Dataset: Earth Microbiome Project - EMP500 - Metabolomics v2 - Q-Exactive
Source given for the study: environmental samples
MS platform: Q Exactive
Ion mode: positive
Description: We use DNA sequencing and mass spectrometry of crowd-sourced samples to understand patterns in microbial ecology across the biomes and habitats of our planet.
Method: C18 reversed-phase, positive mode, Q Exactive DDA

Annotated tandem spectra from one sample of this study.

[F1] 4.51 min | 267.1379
{"peakList": {"69.070": [52, "C5H9+"],"81.070": [52, "C6H9+"],"95.049": [44, "C6H7O+"],"95.085": [46, "C7H11+"],"107.049": [46, "C7H7O+"],"107.085": [48, "C8H11+"],"109.064": [48, "C7H9O+"],"109.101": [49, "C8H13+"],"119.085": [60, "C9H11+"],"127.099": 43,"142.077": [48, "C11H10+•"],"144.952": 56,"157.100": [54, "C12H13+"],"169.101": [45, "C13H13+ (C5H6O2 lost)"],"174.127": 62,"181.101": [46, "C14H13+ (C4H6O2 lost)"],"183.117": [47, "C14H15+ (C4H4O2 lost)"],"185.096": [216, "C13H13O+ (C5H6O lost)"],"195.081": [50, "C14H11O+ (C4H8O lost)"],"197.132": [74, "C15H17+ (C3H2O2 lost)"],"206.108": [48, "C16H14+•"],"207.117": [90, "C16H15+ (C2H4O2 lost)"],"209.096": [98, "C15H13O+ (C3H6O lost)"],"210.104": [154, "C15H14O+•"],"221.132": [76, "C17H17+ (CH2O2 lost)"],"223.112": [44, "C16H15O+ (C2H4O lost)"],"224.119": [212, "C16H16O+•"],"225.127": [340, "C16H17O+ (C2H2O lost)"],"239.143": [178, "C17H19O+ (CO lost)"],"248.739": 297,"249.127": [100, "C18H17O+ (H2O lost)"],"249.242": 88,"249.850": 82,"252.114": [239, "C17H16O2+•"],"257.743": 76,"267.138": [999, "precursor"]}}
Which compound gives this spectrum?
Composition C18H19O2+; not identified further.

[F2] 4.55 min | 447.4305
{"peakList": {"69.070": [186, "C5H9+"],"70.065": [65, "C4H8N+"],"72.081": [601, "C4H10N+"],"81.070": [55, "C6H9+"],"86.096": 26,"93.070": 24,"95.085": [56, "C7H11+"],"107.085": 25,"109.101": [52, "C8H13+"],"123.117": 39,"135.117": 29,"138.127": 33,"140.143": [999, "C9H18N+"],"149.132": [56, "C11H17+"],"308.294": [48, "C20H38NO+"],"362.341": [67, "C24H44NO+ (C5H11N lost)"],"447.430": [265, "precursor"]}}
Which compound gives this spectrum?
Ion C29H55N2O+, likely [M+H]+ of C29H54N2O; structure open.

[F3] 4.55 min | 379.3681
{"peakList": {"55.055": 17,"57.070": 26,"67.055": [36, "C5H7+"],"69.070": [132, "C5H9+"],"70.065": [40, "C4H8N+"],"72.081": [697, "C4H10N+"],"79.054": 19,"81.070": [145, "C6H9+"],"83.086": [41, "C6H11+"],"84.081": [44, "C5H10N+"],"86.096": [53, "C5H12N+"],"89.107": 25,"93.070": [58, "C7H9+"],"95.085": [163, "C7H11+"],"97.101": [37, "C7H13+"],"107.085": [60, "C8H11+"],"109.101": [157, "C8H13+"],"111.117": 24,"121.101": [53, "C9H13+"],"123.117": [119, "C9H15+"],"135.117": [103, "C10H15+"],"138.127": 26,"140.143": [236, "C9H18N+"],"149.132": [208, "C11H17+"],"153.127": [38, "C10H17O+"],"157.170": [266, "C9H21N2+"],"163.148": 15,"167.143": [28, "C11H19O+"],"205.195": [42, "C15H25+"],"294.279": 14,"308.294": [67, "C20H38NO+ (C4H9N lost)"],"362.341": [35, "C24H44NO+ (NH3 lost)"],"379.369": [999, "precursor"]}}
What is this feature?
Ion C24H47N2O+, likely [M+H]+ of C24H46N2O; structure open. Likely class: Prenol lipids.

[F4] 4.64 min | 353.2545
{"peakList": {"70.065": [999, "C4H8N+"],"81.070": 26,"95.085": 31,"115.086": [91, "C5H11N2O+"],"116.071": 34,"140.082": [45, "C6H10N3O+"],"157.109": 38,"158.092": 36,"248.201": [106, "C16H26NO+"],"311.233": 32,"335.244": 28,"353.254": [695, "precursor"]}}
What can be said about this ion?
Ion C18H33N4O3+, likely [M+H]+ of C18H32N4O3; structure open. Likely class: Carboxylic acids and derivatives.

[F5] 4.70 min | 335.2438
{"peakList": {"67.055": [44, "C5H7+"],"70.065": [198, "C4H8N+"],"81.070": 24,"95.085": [42, "C7H11+"],"97.076": [249, "C5H9N2+"],"98.060": [44, "C5H8NO+"],"110.071": 27,"112.087": [121, "C5H10N3+"],"115.086": [105, "C5H11N2O+"],"122.071": [201, "C6H8N3+"],"123.055": 29,"139.098": [363, "C6H11N4+"],"140.082": [999, "C6H10N3O+"],"157.108": [669, "C6H13N4O+"],"183.087": [121, "C7H11N4O2+"],"208.169": 23,"317.234": [77, "C18H29N4O+ (H2O lost)"],"335.244": [949, "precursor"]}}
Annotation?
Tentative composition C18H31N4O2+. Another ion of the same compound would help confirm this.

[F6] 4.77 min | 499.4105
{"peakList": {"55.055": [119, "C4H7+"],"57.070": [108, "C4H9+"],"67.055": [64, "C5H7+"],"69.070": [148, "C5H9+"],"71.086": [59, "C5H11+"],"72.081": [706, "C4H10N+"],"79.054": [43, "C6H7+"],"81.070": [283, "C6H9+"],"83.086": [192, "C6H11+"],"85.101": 38,"86.096": [661, "C5H12N+"],"93.070": [83, "C7H9+"],"95.085": [333, "C7H11+"],"97.101": [257, "C7H13+"],"99.080": [73, "C6H11O+"],"107.085": [84, "C8H11+"],"109.101": [122, "C8H13+"],"111.117": [41, "C8H15+"],"118.086": [781, "C5H12NO2+"],"121.101": [62, "C9H13+"],"123.116": 39,"132.102": [999, "C6H14NO2+"],"135.117": [278, "C10H15+"],"137.132": [103, "C10H17+"],"149.132": [108, "C11H17+"],"151.148": [69, "C11H19+"],"153.127": 24,"153.164": 33,"155.143": 30,"163.148": 38,"177.164": 30,"233.226": [58, "C17H29+"],"251.237": [79, "C17H31O+"],"499.409": [53, "precursor"]}}
What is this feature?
Composition C28H55N2O5+; not identified further. Likely class: Carboxylic acids and derivatives.

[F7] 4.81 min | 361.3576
{"peakList": {"67.054": [43, "C5H7+"],"69.070": [178, "C5H9+"],"70.065": [69, "C4H8N+"],"72.081": [999, "C4H10N+"],"79.054": 21,"81.070": [234, "C6H9+"],"84.081": [62, "C5H10N+"],"86.096": 32,"93.070": [56, "C7H9+"],"95.085": [166, "C7H11+"],"107.085": [66, "C8H11+"],"109.101": [155, "C8H13+"],"121.101": [56, "C9H13+"],"123.117": [94, "C9H15+"],"135.117": [104, "C10H15+"],"140.143": [550, "C9H18N+"],"149.132": [157, "C11H17+"],"157.170": [74, "C9H21N2+"],"205.195": 24,"208.206": 25,"276.268": [182, "C19H34N+ (C5H11N lost)"],"290.284": 34,"361.357": [616, "precursor"]}}
Which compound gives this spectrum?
Ion C24H45N2+, likely [M+H]+ of C24H44N2; structure open.

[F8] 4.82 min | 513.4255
{"peakList": {"55.055": [48, "C4H7+"],"57.070": 33,"67.055": 27,"69.070": [70, "C5H9+"],"71.086": 29,"81.070": [129, "C6H9+"],"83.086": [95, "C6H11+"],"85.101": 23,"86.096": [621, "C5H12N+"],"93.070": 32,"95.085": [136, "C7H11+"],"97.101": [132, "C7H13+"],"99.080": [40, "C6H11O+"],"107.085": [44, "C8H11+"],"109.101": [53, "C8H13+"],"121.101": 33,"132.102": [999, "C6H14NO2+"],"135.117": [127, "C10H15+"],"137.132": [43, "C10H17+"],"149.132": [48, "C11H17+"],"151.148": 31,"233.225": 29,"251.237": 27,"382.331": 26}}
Which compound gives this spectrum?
Composition C29H57N2O5+; not identified further. Likely class: Carboxylic acids and derivatives.

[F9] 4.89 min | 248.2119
{"peakList": {"81.070": 10,"86.096": [23, "C5H12N+"],"95.085": 7,"105.070": 6,"107.085": 10,"132.102": 13,"133.101": [14, "C10H13+"],"162.128": 12,"164.142": 6,"189.163": 8,"206.190": [289, "C14H24N+ (CH2N2 lost)"],"228.221": 11,"231.185": 9,"248.212": [999, "precursor"]}}
Best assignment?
Ion C15H26N3+, likely [M+H]+ of C15H25N3; structure open.
Structure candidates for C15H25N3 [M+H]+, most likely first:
- 0.36 Ptilocaulin, CCCCC1=C2NC(=N)NC3CCC(CC1C)C23
- 0.17 netamine R, CCCC1CC2CCC3NC(N)=NC(=C23)C1CC
- 0.05 CCC12CC34CN(C(=N)N)CC3(C1)CC2(CC)C4
- 0.42 other

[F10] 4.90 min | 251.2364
{"peakList": {"55.018": 100,"55.055": [204, "C4H7+"],"57.070": [316, "C4H9+"],"67.055": [219, "C5H7+"],"69.070": [999, "C5H9+"],"71.049": [44, "C4H7O+"],"71.086": [303, "C5H11+"],"79.054": [99, "C6H7+"],"81.070": [497, "C6H9+"],"83.086": [336, "C6H11+"],"85.065": [56, "C5H9O+"],"85.101": [160, "C6H13+"],"93.070": [160, "C7H9+"],"95.085": [616, "C7H11+"],"97.065": [169, "C6H9O+"],"97.101": [238, "C7H13+"],"99.080": [316, "C6H11O+"],"107.085": [215, "C8H11+"],"109.101": [290, "C8H13+"],"111.117": [47, "C8H15+"],"121.101": [175, "C9H13+"],"123.116": [115, "C9H15+"],"125.096": [58, "C8H13O+"],"135.117": [255, "C10H15+"],"137.132": [158, "C10H17+"],"139.148": [39, "C10H19+"],"149.132": [150, "C11H17+"],"151.148": [94, "C11H19+"],"163.148": [86, "C12H19+ (C5H12O lost)"],"177.164": [61, "C13H21+ (C4H10O lost)"],"191.179": [49, "C14H23+ (C3H8O lost)"],"209.133": 68,"233.153": 56,"233.226": [147, "C17H29+ (H2O lost)"],"236.120": 62,"251.237": [177, "precursor"]}}
Best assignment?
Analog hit: FA 16:1 | [M+H-H2O]+ | delta +14.0157 | +CH2. Ion formula C17H31O+. Likely change: one more CH2 (methylated form or homolog). Treat the relationship as a lead only.

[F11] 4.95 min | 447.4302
{"peakList": {"69.070": [250, "C5H9+"],"70.065": [153, "C4H8N+"],"72.081": [716, "C4H10N+"],"84.081": [73, "C5H10N+"],"86.097": 26,"98.096": [360, "C6H12N+"],"138.128": [200, "C9H16N+"],"140.143": [999, "C9H18N+"],"149.132": 21,"290.284": [178, "C20H36N+"],"308.294": [252, "C20H38NO+"],"447.431": [492, "precursor"]}}
Best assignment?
Ion C29H55N2O+, likely [M+H]+ of C29H54N2O; structure open.

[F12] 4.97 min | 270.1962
{"peakList": {"144.080": 11,"158.096": [44, "C11H12N+"],"170.096": 7,"182.096": 7,"183.091": [23, "C12H11N2+ (C5H13N lost)"],"183.105": 7,"184.112": 8,"197.107": [25, "C13H13N2+ (C4H11N lost)"],"200.118": [125, "C12H14N3+ (C5H10 lost)"],"226.159": [22, "C16H20N+ (CH4N2 lost)"],"228.175": [17, "C16H22N+ (CH2N2 lost)"],"253.170": [327, "C17H21N2+ (NH3 lost)"],"270.196": [999, "precursor"]}}
What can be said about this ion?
Ion C17H24N3+, likely [M+H]+ of C17H23N3; structure open.

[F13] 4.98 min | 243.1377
{"peakList": {"60.056": 118,"69.070": [49, "C5H9+"],"79.054": [58, "C6H7+"],"95.049": [59, "C6H7O+"],"95.085": [57, "C7H11+"],"105.070": [52, "C8H9+"],"119.085": [84, "C9H11+"],"133.101": [95, "C10H13+"],"143.085": [67, "C11H11+"],"145.101": [49, "C11H13+ (C5H6O2 lost)"],"147.080": [89, "C10H11O+ (C6H8O lost)"],"155.086": [73, "C12H11+ (C4H8O2 lost)"],"156.093": 68,"157.101": [142, "C12H13+ (C4H6O2 lost)"],"159.117": [95, "C12H15+ (C4H4O2 lost)"],"169.101": [149, "C13H13+ (C3H6O2 lost)"],"171.117": [237, "C13H15+ (C3H4O2 lost)"],"173.096": [55, "C12H13O+ (C4H6O lost)"],"173.132": [103, "C13H17+ (C3H2O2 lost)"],"182.109": [198, "C14H14+•"],"183.116": [101, "C14H15+ (C2H4O2 lost)"],"185.132": [66, "C14H17+ (C2H2O2 lost)"],"187.111": [53, "C13H15O+ (C3H4O lost)"],"187.147": [56, "C14H19+ (C2O2 lost)"],"197.095": [52, "C14H13O+ (C2H6O lost)"],"197.132": [999, "C15H17+ (CH2O2 lost)"],"199.148": [61, "C15H19+ (CO2 lost)"],"201.127": [105, "C14H17O+ (C2H2O lost)"],"210.104": 66,"211.111": [43, "C15H15O+ (CH4O lost)"],"215.143": [48, "C15H19O+ (CO lost)"],"222.221": 338,"225.127": [430, "C16H17O+ (H2O lost)"],"225.163": 53,"234.222": 74,"243.138": [773, "precursor"]}}
Identity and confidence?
Composition C16H19O2+; not identified further.

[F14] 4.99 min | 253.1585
{"peakList": {"95.049": 23,"105.070": 22,"109.065": [199, "C7H9O+"],"119.085": 35,"133.101": [47, "C10H13+"],"157.101": [49, "C12H13+ (C6H8O lost)"],"167.085": 23,"169.101": [64, "C13H13+ (C5H8O lost)"],"170.109": 28,"171.116": [67, "C13H15+ (C5H6O lost)"],"172.100": 22,"179.085": 31,"181.101": 36,"183.116": [60, "C14H15+ (C4H6O lost)"],"194.109": 55,"195.117": [226, "C15H15+ (C3H6O lost)"],"196.124": [138, "C15H16+•"],"197.133": 21,"209.132": [233, "C16H17+ (C2H4O lost)"],"210.140": [343, "C16H18+•"],"211.113": 30,"211.148": [999, "C16H19+ (C2H2O lost)"],"220.124": 45,"223.111": [63, "C16H15O+ (C2H6 lost)"],"225.129": 22,"225.163": [83, "C17H21+ (CO lost)"],"235.148": [73, "C18H19+ (H2O lost)"],"238.135": [414, "C17H18O+•"],"253.158": [772, "precursor"]}}
Annotation?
Composition C18H21O+; not identified further.

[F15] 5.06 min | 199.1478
{"peakList": {"55.055": 17,"79.054": [156, "C6H7+"],"95.049": 14,"119.085": [71, "C9H11+ (C6H8 lost)"],"121.101": [34, "C9H13+ (C6H6 lost)"],"133.101": [35, "C10H13+ (C5H6 lost)"],"142.077": 45,"143.085": [74, "C11H11+ (C4H8 lost)"],"145.101": 19,"155.085": 21,"156.093": [122, "C12H12+•"],"157.101": [427, "C12H13+ (C3H6 lost)"],"158.109": 17,"169.101": [46, "C13H13+ (C2H6 lost)"],"170.109": [151, "C13H14+•"],"171.117": [581, "C13H15+ (C2H4 lost)"],"184.124": [272, "C14H16+•"],"199.148": [999, "precursor"]}}
Best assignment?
Composition C15H19+; not identified further.

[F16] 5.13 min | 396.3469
{"peakList": {"55.055": [25, "C4H7+"],"57.070": [29, "C4H9+"],"67.055": [29, "C5H7+"],"69.070": [74, "C5H9+"],"79.054": [24, "C6H7+"],"81.070": [119, "C6H9+"],"83.086": [42, "C6H11+"],"93.070": [52, "C7H9+"],"95.085": [136, "C7H11+"],"97.101": [43, "C7H13+"],"100.112": [829, "C6H14N+"],"107.085": [46, "C8H11+"],"109.101": [40, "C8H13+"],"121.101": [24, "C9H13+"],"135.117": [120, "C10H15+"],"137.132": [36, "C10H17+"],"146.117": [999, "C7H16NO2+"],"149.132": [41, "C11H17+"]}}
Best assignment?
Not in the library, but it fragments like FA 17:1 amide of leucine offset by +14.0157 = +CH2. That gives C24H45NO3 ([M+H]+). Reads as one more CH2 (methylated form or homolog).

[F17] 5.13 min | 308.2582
{"peakList": {"67.054": 26,"69.070": 25,"81.070": [40, "C6H9+"],"84.081": [758, "C5H10N+"],"95.085": [39, "C7H11+"],"98.096": [67, "C6H12N+"],"109.101": [55, "C8H13+"],"123.117": 21,"130.086": [933, "C6H12NO2+"],"138.127": 31,"164.143": 26,"182.154": [154, "C11H20NO+"],"290.248": [103, "C19H32NO+ (H2O lost)"],"290.284": 21,"308.258": [999, "precursor"]}}
Annotation?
Composition C19H34NO2+; not identified further. Likely class: Carboxylic acids and derivatives.

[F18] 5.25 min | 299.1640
{"peakList": {"81.070": [195, "C6H9+"],"91.054": [131, "C7H7+"],"93.070": [208, "C7H9+"],"95.086": [128, "C7H11+"],"100.112": 178,"105.070": [179, "C8H9+"],"107.085": [129, "C8H11+"],"119.085": [156, "C9H11+"],"131.085": [154, "C10H11+"],"133.101": [167, "C10H13+"],"143.085": [266, "C11H11+"],"145.101": [177, "C11H13+"],"146.117": 132,"147.080": [176, "C10H11O+"],"155.085": [157, "C12H11+"],"157.101": [243, "C12H13+"],"159.081": [138, "C11H11O+"],"169.101": [265, "C13H13+"],"171.080": [125, "C12H11O+"],"171.117": [196, "C13H15+"],"183.117": [289, "C14H15+"],"185.132": [129, "C14H17+"],"197.096": [249, "C14H13O+"],"197.132": [469, "C15H17+"],"206.108": [151, "C16H14+•"],"207.117": [500, "C16H15+ (C3H8O3 lost)"],"210.104": [127, "C15H14O+•"],"211.112": [138, "C15H15O+ (C4H8O2 lost)"],"211.148": [189, "C16H19+ (C3H4O3 lost)"],"221.132": [744, "C17H17+ (C2H6O3 lost)"],"225.127": [999, "C16H17O+ (C3H6O2 lost)"],"239.143": [384, "C17H19O+ (C2H4O2 lost)"],"267.138": [206, "C18H19O2+ (CH4O lost)"],"281.154": [150, "C19H21O2+ (H2O lost)"],"281.190": 221,"299.163": [504, "precursor"]}}
What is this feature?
Composition C19H23O3+; not identified further.
